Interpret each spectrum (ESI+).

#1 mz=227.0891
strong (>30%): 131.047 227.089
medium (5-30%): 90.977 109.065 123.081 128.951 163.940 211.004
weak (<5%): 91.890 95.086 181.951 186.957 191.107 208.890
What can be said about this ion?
Likely formula C9H16O5 ([M+Na]+, ion C9H16NaO5+). This ion alone may not settle the call. (p = 0.93). tR 2.2 min.

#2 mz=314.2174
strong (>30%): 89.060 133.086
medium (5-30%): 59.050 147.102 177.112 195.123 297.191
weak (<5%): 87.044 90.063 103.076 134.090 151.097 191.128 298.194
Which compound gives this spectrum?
Peaks explained: 297.191 C13H29O7+, 133.086 C6H13O3+, 89.060 C4H9O2+, 59.050 C3H7O+. Likely formula C13H28O7 ([M+NH4]+, ion C13H32NO7+). Class: Organooxygen compounds. (p = 1.00). tR 2.3 min.
Ranked candidates for C13H28O7 [M+NH4]+: 0.30 hexaethylene glycol monomethyl ether, COCCOCCOCCOCCOCCOCCO; 0.25 OCCCOCCOCCOCCOCCOCCO; 0.07 CC(O)COCCOCCOCCOCCOCCO; 0.38 not listed

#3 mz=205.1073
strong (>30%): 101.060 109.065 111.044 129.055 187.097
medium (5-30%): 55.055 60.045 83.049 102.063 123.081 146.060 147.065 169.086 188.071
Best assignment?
Fragment formulas: 187.097 C9H15O4+, 169.086 C9H13O3+, 129.055 C6H9O3+, 111.044 C6H7O2+, 109.065 C7H9O+, 101.060 C5H9O2+. Likely formula C9H16O5 ([M+H]+, ion C9H17O5+). (p = 0.99). tR 2.3 min.

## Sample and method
Species: Homo sapiens
MS platform: Q Exactive
Study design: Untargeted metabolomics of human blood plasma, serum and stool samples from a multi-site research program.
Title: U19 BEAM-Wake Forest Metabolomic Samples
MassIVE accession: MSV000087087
